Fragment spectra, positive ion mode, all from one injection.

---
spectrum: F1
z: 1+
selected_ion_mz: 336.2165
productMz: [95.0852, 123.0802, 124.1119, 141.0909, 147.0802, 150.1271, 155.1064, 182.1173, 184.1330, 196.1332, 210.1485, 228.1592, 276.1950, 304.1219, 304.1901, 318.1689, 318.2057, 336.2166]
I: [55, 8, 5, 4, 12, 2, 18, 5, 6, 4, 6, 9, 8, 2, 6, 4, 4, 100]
label: ["C7H11+", "C8H11O+", "C8H14N+", "C8H13O2+", "C10H11O+", null, "C9H15O2+", "C10H16NO2+", "C10H18NO2+", "C11H18NO2+", "C12H20NO2+", "C12H22NO3+", "C17H26NO2+ (C2H4O2 lost)", null, "C18H26NO3+ (CH4O lost)", null, "C19H28NO3+ (H2O lost)", "C19H30NO4+ (precursor)"]
ID: C19H30NO4+; most likely C19H29NO4 as [M+H]+. No structure assigned. Class: Phenol ethers. (p = 1.00). Retention 9.0 min.

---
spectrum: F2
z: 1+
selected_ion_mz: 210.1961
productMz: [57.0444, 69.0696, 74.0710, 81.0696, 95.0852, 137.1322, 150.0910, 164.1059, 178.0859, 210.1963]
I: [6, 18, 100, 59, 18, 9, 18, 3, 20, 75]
label: ["C2H5N2+", "C5H9+", null, "C6H9+", "C7H11+", "C10H17+ (C2H7N3 lost)", null, null, null, "C12H24N3+ (precursor)"]
ID: C12H24N3+; most likely C12H23N3 as [M+H]+. No structure assigned. (p = 0.98). Retention 9.3 min.
Structure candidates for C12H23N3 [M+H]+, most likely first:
- 0.21 CC(C)=CCCC(C)=CCN(C)C(=N)N (in silico)
- 0.79 other

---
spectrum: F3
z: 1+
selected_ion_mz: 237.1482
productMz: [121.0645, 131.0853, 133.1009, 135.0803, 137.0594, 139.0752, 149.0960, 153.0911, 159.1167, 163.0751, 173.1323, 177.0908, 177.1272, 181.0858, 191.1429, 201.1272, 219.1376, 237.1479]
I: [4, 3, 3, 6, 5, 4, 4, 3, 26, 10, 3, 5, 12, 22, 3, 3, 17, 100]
label: ["C8H9O+", "C10H11+", "C10H13+", "C9H11O+", "C8H9O2+", "C8H11O2+ (C6H10O lost)", "C10H13O+ (C4H8O2 lost)", "C9H13O2+ (C5H8O lost)", "C12H15+ (C2H6O3 lost)", "C10H11O2+ (C4H10O lost)", "C13H17+ (CH2O2 + H2O lost)", "C11H13O2+ (C3H8O lost)", "C12H17O+ (C2H4O2 lost)", "C10H13O3+ (C4H8 lost)", "C13H19O+ (CH2O2 lost)", "C14H17O+ (2 H2O lost)", "C14H19O2+ (H2O lost)", "C14H21O3+ (precursor)"]
ID: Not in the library, but it fragments like Zerumbone epoxide (CC1=CCCC2(C)OC2CC(C)(C)C=CC1=O) offset by +1.9793 = +O -CH2. Formula C14H20O3, [M+H]+. The formula is firmer than the structure. Retention 10.1 min.

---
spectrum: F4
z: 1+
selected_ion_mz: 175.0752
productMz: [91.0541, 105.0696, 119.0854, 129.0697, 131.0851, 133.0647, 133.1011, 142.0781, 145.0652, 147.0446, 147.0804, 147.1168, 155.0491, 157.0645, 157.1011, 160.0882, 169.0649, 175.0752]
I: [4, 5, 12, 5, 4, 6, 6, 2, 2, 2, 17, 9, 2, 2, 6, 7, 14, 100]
label: ["C7H7+ (C4H4O2 lost)", "C8H9+ (C3H2O2 lost)", "C9H11+ (C2O2 lost)", "C10H9+ (CH2O2 lost)", "C10H11+ (CO2 lost)", "C9H9O+ (C2H2O lost)", null, null, "C10H9O+ (CH2O lost)", "C9H7O2+ (C2H4 lost)", "C10H11O+ (CO lost)", null, null, "C11H9O+ (H2O lost)", null, null, null, "C11H11O2+ (precursor)"]
ID: Composition C11H11O2+; not identified further. (p = 1.00). Retention 11.8 min.

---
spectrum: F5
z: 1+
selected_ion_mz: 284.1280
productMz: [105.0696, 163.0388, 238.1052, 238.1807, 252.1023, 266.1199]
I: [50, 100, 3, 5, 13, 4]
label: ["C8H9+", "C9H7O3+", null, null, "C16H14NO2+ (CH4O lost)", null]
ID: C17H18NO3+; most likely C17H17NO3 as [M+H]+. No structure assigned. Class: Benzene and substituted derivatives. (p = 1.00). Retention 12.2 min.
Structure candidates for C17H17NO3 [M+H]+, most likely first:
- 0.30 methyl 2-(2-phenylethylcarbamoyl)benzoate, COC(=O)c1ccccc1C(=O)NCCc1ccccc1
- 0.04 3-(3,4-dihydroxyphenyl)-N-(2-phenylethyl)prop-2-enamide, O=C(C=Cc1ccc(O)c(O)c1)NCCc1ccccc1
- 0.04 methyl 4-(2-phenylethylcarbamoyl)benzoate, COC(=O)c1ccc(C(=O)NCCc2ccccc2)cc1
- 0.62 other

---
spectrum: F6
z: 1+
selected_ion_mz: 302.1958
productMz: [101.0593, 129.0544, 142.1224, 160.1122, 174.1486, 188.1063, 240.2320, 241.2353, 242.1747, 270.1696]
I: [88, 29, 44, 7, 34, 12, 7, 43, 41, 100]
label: ["C5H9O2+", "C6H9O3+", "C8H16NO+", "C11H14N+", "C9H20NO2+", "C12H14NO+", null, null, "C13H24NO3+ (C2H4O2 lost)", "C14H24NO4+ (CH4O lost)"]
ID: C15H28NO5+; most likely C15H27NO5 as [M+H]+. No structure assigned. (p = 0.98). Retention 12.6 min.

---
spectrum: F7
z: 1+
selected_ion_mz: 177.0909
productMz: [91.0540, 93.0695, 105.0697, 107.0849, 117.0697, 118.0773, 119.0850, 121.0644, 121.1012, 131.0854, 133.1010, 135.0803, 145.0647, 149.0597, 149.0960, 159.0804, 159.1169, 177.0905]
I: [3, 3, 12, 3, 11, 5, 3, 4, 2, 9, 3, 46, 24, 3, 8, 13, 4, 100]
label: ["C7H7+ (C4H6O2 lost)", "C7H9+ (C4H4O2 lost)", "C8H9+ (C3H4O2 lost)", "C8H11+ (C3H2O2 lost)", "C9H9+ (C2H4O2 lost)", "C9H10+•", "C9H11+ (C2H2O2 lost)", "C8H9O+ (C3H4O lost)", "C9H13+ (C2O2 lost)", "C10H11+ (CH2O2 lost)", "C10H13+ (CO2 lost)", "C9H11O+ (C2H2O lost)", "C10H9O+ (CH4O lost)", "C9H9O2+ (C2H4 lost)", "C10H13O+ (CO lost)", "C11H11O+ (H2O lost)", null, "C11H13O2+ (precursor)"]
ID: Composition C11H13O2+; not identified further. (p = 1.00). Retention 12.9 min.

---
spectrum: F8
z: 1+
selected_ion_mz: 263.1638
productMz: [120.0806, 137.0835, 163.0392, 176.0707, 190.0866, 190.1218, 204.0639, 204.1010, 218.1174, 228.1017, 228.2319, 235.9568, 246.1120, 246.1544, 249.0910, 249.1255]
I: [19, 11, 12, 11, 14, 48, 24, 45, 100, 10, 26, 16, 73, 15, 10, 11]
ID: No confident match or formula. Retention 13.2 min.

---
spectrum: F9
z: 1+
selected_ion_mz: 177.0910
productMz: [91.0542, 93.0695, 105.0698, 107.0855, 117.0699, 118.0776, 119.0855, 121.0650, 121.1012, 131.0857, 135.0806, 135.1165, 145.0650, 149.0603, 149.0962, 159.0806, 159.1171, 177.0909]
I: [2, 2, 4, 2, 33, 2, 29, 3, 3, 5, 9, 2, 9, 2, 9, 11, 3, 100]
label: ["C7H7+ (C4H6O2 lost)", "C7H9+ (C4H4O2 lost)", "C8H9+ (C3H4O2 lost)", "C8H11+ (C3H2O2 lost)", "C9H9+ (C2H4O2 lost)", null, "C9H11+ (C2H2O2 lost)", "C8H9O+ (C3H4O lost)", "C9H13+ (C2O2 lost)", "C10H11+ (CH2O2 lost)", "C9H11O+ (C2H2O lost)", null, "C10H9O+ (CH4O lost)", "C9H9O2+ (C2H4 lost)", "C10H13O+ (CO lost)", "C11H11O+ (H2O lost)", null, "C11H13O2+ (precursor)"]
ID: Composition C11H13O2+; not identified further. (p = 1.00). Retention 13.3 min.

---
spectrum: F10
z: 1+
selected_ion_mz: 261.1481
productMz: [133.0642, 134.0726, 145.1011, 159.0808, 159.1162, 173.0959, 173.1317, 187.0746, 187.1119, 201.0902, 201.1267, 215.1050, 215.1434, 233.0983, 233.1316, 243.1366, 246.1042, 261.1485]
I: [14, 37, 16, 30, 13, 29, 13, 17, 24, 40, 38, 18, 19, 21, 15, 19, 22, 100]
label: ["C9H9O+", "C9H10O+•", "C11H13+", "C11H11O+", "C12H15+", "C12H13O+ (C4H8O2 lost)", "C13H17+ (C3H4O3 lost)", "C12H11O2+ (C4H10O lost)", "C13H15O+ (C3H6O2 lost)", "C13H13O2+ (C3H8O lost)", "C14H17O+ (C2H4O2 lost)", null, "C15H19O+ (CH2O2 lost)", null, null, "C16H19O2+ (H2O lost)", null, "C16H21O3+ (precursor)"]
ID: Composition C16H21O3+; not identified further. (p = 0.99). Retention 13.3 min.

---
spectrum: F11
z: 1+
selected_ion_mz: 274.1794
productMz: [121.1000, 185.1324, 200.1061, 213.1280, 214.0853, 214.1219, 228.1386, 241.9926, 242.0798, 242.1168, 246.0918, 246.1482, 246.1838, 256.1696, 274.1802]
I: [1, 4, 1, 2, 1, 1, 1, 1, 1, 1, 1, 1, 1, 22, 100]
label: [null, "C14H17+ (C3H7NO2 lost)", "C13H14NO+ (C4H10O lost)", null, null, "C14H16NO+ (C3H8O lost)", "C15H18NO+ (C2H6O lost)", null, null, null, null, null, "C16H24NO+ (CO lost)", "C17H22NO+ (H2O lost)", "C17H24NO2+ (precursor)"]
ID: Composition C17H24NO2+; not identified further. (p = 0.99). Retention 13.6 min.
Structure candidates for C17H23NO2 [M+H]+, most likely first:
- 0.24 C=C1CCCC2(C)C=C3C(=C(C)C(=O)N3CCO)CC12
- 0.76 other

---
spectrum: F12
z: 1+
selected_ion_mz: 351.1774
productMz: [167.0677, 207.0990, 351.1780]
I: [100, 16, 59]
label: ["C7H12NaO3+", "C10H16NaO3+", "C17H28NaO6+ (precursor)"]
ID: C17H28NaO6+; most likely C17H28O6 as [M+Na]+. No structure assigned. (p = 0.97). Retention 14.4 min.

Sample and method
Source given for the study: environmental samples
Acquired on: Q Exactive
Preparation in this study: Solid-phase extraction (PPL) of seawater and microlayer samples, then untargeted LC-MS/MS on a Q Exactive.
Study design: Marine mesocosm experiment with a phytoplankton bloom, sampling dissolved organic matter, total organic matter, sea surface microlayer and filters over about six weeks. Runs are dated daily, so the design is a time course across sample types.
Extract: solid-phase extraction (PPL)
Material: dissolved organic matter
Setting: seaspray mesocosm
Study: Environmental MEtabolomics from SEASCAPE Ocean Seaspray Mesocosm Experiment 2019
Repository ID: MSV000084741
